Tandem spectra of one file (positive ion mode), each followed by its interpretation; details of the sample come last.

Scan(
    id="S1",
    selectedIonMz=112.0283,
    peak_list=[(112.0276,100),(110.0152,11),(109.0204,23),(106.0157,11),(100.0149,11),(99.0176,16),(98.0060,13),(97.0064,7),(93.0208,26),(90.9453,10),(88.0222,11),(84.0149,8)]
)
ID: No confident match or formula. Retention 8.3 min.

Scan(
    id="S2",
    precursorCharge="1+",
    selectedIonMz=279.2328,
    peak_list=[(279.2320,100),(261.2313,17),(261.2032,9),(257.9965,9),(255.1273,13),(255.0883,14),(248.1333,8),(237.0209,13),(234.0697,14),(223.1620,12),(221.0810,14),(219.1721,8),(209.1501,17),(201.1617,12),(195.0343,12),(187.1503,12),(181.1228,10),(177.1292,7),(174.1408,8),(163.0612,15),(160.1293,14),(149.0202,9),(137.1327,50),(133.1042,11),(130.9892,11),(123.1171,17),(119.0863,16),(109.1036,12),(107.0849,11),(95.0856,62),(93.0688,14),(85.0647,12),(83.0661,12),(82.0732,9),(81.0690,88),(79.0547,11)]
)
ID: Ion formula C18H31O2+; adduct and structure open. Confidence 1.00. Retention 8.2 min.
Assigned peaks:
  279.2320 C18H31O2+ precursor
  181.1228 C11H17O2+
  137.1327 C10H17+
  123.1171 C9H15+
  119.0863 C9H11+
  107.0849 C8H11+
  95.0856 C7H11+
  85.0647 C5H9O+
  81.0690 C6H9+
  79.0547 C6H7+

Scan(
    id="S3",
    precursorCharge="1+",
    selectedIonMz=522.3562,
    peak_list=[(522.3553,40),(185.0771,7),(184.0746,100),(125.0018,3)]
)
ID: Ion formula C26H53NO7P+; adduct and structure open. Class: Glycerophospholipids. Confidence 1.00. Retention 8.3 min.
Assigned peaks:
  522.3553 C26H53NO7P+ precursor
  184.0746 C5H15NO4P+

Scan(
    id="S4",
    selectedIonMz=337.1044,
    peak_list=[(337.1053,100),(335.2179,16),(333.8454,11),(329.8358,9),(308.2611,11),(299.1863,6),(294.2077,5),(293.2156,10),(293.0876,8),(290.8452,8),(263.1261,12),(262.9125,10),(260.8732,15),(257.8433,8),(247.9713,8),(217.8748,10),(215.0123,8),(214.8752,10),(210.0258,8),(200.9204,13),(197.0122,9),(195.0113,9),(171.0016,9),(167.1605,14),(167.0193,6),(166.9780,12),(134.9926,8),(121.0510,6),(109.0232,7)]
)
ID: No annotation. Retention 9.3 min.

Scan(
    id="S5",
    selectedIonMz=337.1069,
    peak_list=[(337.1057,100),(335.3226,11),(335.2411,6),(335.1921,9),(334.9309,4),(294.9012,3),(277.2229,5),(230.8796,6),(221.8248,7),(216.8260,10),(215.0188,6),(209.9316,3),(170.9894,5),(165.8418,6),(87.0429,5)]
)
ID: Unassigned. Retention 10.3 min.

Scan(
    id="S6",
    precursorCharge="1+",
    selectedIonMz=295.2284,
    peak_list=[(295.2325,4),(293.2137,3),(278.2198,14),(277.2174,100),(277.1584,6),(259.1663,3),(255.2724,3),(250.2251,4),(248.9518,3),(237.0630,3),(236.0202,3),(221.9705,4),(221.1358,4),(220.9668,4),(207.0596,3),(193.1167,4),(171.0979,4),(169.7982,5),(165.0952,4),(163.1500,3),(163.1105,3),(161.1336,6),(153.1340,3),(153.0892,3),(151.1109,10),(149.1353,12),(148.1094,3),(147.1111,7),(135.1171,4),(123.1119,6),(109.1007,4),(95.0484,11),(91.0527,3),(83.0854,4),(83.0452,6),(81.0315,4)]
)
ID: Ion formula C18H31O3+; adduct and structure open. Confidence 1.00. Retention 8.6 min.
Assigned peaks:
  277.2174 C18H29O2+
  161.1336 C12H17+
  135.1171 C10H15+
  109.1007 C8H13+
  95.0484 C6H7O+
  83.0854 C6H11+

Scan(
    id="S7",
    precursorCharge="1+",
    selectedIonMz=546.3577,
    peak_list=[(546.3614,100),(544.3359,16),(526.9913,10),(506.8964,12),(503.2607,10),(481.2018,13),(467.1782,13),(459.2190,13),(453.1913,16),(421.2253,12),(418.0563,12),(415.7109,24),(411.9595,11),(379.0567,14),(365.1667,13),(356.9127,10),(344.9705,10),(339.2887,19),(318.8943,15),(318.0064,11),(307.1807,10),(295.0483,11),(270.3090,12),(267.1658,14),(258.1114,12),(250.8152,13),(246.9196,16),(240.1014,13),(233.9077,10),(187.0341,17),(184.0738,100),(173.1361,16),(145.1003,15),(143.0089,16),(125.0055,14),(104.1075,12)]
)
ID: [M+H]+ of LPC 20:3, C28H52NO7P (rule-based lipid annotation). Retention 8.3 min.
Assigned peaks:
  546.3614 C28H53NO7P+ precursor
  339.2887 C21H39O3+
  258.1114 C8H21NO6P+
  240.1014 C15H14NO2+
  184.0738 C5H15NO4P+
  104.1075 C5H14NO+

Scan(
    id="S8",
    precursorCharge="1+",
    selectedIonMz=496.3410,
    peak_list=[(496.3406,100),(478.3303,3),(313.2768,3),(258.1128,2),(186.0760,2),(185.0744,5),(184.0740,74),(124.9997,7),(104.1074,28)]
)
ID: Lipid: LPC 16:0 (C24H50NO7P, [M+H]+). Branching and the place of the chain on the backbone are not determined. Retention 8.2 min.
Assigned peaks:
  496.3406 C24H51NO7P+ precursor
  478.3303 C24H49NO6P+
  184.0740 C5H15NO4P+
  124.9997 C2H6O4P+
  104.1074 C5H14NO+

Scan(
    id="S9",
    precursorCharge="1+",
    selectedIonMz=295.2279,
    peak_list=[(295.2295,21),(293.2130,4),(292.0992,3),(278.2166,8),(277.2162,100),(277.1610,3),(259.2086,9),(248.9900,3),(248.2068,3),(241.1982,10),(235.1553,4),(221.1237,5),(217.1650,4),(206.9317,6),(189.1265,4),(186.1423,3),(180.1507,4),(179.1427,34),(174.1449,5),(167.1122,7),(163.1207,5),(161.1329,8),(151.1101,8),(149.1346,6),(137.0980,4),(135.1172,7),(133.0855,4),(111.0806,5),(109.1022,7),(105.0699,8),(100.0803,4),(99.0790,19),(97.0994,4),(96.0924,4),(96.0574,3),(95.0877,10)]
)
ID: Ion C18H31O3+, likely [M+H]+ of C18H30O3; structure open. Confidence 0.91. Retention 8.5 min.
Assigned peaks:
  295.2295 C18H31O3+ precursor
  277.2162 C18H29O2+
  179.1427 C12H19O+
  161.1329 C12H17+
  135.1172 C10H15+
  111.0806 C7H11O+
  109.1022 C8H13+
  105.0699 C8H9+

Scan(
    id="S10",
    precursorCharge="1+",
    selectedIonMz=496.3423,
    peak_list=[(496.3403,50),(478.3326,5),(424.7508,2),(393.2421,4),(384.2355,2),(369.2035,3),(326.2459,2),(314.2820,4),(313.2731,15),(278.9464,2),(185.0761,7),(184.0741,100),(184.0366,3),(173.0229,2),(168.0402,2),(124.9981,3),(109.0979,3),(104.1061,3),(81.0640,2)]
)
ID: Fragments are those of a lysophosphatidylcholine. Mass fits LPC 16:0, C24H50NO7P, as [M+H]+. Retention 8.1 min.
Assigned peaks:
  496.3403 C24H51NO7P+ precursor
  478.3326 C24H49NO6P+
  313.2731 C19H37O3+
  184.0741 C5H15NO4P+

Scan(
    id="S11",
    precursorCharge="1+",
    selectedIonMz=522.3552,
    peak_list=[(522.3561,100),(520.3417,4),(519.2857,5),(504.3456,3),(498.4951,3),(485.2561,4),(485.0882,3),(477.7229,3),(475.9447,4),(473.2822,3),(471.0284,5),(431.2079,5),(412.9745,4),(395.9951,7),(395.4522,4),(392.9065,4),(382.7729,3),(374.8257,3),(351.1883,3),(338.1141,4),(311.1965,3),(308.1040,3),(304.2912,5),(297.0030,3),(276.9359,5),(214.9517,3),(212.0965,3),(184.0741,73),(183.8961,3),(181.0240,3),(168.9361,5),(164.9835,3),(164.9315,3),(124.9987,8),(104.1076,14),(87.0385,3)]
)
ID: Lipid: LPC 18:1 (C26H52NO7P, [M+H]+). Retention 8.5 min.
Assigned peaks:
  522.3561 C26H53NO7P+ precursor
  184.0741 C5H15NO4P+
  104.1076 C5H14NO+

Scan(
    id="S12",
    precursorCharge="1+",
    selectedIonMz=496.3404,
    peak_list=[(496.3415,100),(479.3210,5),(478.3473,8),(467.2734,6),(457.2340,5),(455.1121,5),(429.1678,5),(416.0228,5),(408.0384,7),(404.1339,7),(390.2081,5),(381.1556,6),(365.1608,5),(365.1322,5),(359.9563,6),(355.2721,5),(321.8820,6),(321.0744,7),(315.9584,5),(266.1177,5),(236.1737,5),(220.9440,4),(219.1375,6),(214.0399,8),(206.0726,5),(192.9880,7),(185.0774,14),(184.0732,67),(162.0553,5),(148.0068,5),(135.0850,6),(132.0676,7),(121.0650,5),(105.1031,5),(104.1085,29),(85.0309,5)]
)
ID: LPC 16:0, C24H50NO7P, [M+H]+; lysophosphatidylcholine by its class-specific fragments. Retention 8.3 min.
Assigned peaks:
  496.3415 C24H51NO7P+ precursor
  219.1375 C14H19O2+
  214.0399 C9H11O4P+•
  184.0732 C5H15NO4P+
  162.0553 C9H8NO2+
  121.0650 C8H9O+

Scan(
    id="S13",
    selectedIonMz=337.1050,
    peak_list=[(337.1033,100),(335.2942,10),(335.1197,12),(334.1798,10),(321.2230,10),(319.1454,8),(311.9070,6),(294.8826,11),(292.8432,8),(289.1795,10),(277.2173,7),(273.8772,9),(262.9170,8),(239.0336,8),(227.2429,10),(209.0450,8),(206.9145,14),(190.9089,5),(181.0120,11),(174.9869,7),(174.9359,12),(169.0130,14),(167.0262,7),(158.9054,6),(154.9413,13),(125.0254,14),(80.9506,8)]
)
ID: Not annotated. Retention 10.3 min.

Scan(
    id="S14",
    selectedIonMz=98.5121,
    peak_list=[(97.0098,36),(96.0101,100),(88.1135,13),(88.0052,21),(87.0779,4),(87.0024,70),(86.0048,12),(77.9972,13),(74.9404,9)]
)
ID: No annotation. Retention 13.4 min.

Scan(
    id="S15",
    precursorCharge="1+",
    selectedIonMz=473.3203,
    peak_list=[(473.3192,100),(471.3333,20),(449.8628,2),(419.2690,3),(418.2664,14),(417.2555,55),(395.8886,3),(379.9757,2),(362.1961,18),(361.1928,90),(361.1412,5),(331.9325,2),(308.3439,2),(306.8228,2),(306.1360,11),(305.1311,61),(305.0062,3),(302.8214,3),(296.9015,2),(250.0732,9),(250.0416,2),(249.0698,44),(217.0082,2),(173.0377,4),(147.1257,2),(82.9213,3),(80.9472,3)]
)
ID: Ion C29H46O3P+, likely [M+H]+ of C29H45O3P; structure open. Class: Benzene and substituted derivatives. Confidence 0.92. Retention 11.8 min.
Chance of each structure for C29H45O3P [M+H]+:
  0.25 CC(C)(C)c1ccc(OP(C)(=O)Oc2ccc(C(C)(C)C)cc2C(C)(C)C)c(C(C)(C)C)c1
  0.14 bis(2,4-ditert-butylphenyl) methyl phosphite, COP(Oc1ccc(C(C)(C)C)cc1C(C)(C)C)Oc1ccc(C(C)(C)C)cc1C(C)(C)C
  0.11 Cc1cc(C(C)(C)C)c(OP(O)Oc2ccc(C(C)(C)C)cc2C(C)(C)C)c(C(C)(C)C)c1
  0.50 not listed
Assigned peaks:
  473.3192 C29H46O3P+ precursor
  417.2555 C25H38O3P+
  361.1928 C21H30O3P+
  305.1311 C17H22O3P+

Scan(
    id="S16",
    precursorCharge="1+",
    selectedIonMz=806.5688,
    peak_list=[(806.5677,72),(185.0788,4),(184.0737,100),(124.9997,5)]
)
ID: Lipid PC 38:6 (C46H80NO8P, [M+H]+); chains and positions are not fixed. Confidence 0.96. Retention 12.0 min.
Assigned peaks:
  806.5677 C46H81NO8P+ precursor
  184.0737 C5H15NO4P+
  124.9997 C2H6O4P+

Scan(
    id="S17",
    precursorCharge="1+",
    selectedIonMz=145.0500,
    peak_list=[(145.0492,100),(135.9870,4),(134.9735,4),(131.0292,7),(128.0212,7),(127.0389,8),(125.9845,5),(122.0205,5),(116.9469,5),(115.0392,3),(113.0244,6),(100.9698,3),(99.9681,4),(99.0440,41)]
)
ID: Ion formula C6H9O4+; adduct and structure open. Confidence 1.00. Retention 14.4 min.
Assigned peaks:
  145.0492 C6H9O4+ precursor
  127.0389 C6H7O3+
  115.0392 C5H7O3+
  113.0244 C5H5O3+
  99.0440 C5H7O2+

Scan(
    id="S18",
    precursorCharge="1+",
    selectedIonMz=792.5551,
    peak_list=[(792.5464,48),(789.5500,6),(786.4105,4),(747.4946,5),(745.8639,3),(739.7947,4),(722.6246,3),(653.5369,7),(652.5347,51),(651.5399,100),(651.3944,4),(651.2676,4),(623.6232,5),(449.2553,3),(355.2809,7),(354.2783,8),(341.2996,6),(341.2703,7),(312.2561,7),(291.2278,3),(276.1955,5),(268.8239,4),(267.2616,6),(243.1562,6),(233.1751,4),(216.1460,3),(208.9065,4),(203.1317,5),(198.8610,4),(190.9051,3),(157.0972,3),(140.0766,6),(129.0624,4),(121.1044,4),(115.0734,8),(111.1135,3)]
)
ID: PE 40:6, C45H78NO8P, [M+H]+; phosphatidylethanolamine by its class-specific fragments. Retention 12.5 min.
Assigned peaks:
  792.5464 C45H79NO8P+ precursor
  747.4946 C43H72O8P+
  341.2703 C20H37O4+
  276.1955 C17H26NO2+

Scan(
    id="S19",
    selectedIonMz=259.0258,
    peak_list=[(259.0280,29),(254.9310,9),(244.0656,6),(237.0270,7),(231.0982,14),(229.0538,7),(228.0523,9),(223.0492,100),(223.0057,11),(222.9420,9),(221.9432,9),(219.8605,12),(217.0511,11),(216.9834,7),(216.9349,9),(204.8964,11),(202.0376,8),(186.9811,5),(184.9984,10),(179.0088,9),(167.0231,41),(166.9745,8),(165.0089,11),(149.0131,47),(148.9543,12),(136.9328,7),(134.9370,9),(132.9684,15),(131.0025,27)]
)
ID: Not annotated. Retention 13.7 min.

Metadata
Organism: Mus musculus
Instrument: Bruker impact HD (Q-TOF)
Preparation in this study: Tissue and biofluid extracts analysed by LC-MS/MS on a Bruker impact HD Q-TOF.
Treatment: saline (vehicle control)
Time: embryonic day 17.5
Material: maternal liver
Project: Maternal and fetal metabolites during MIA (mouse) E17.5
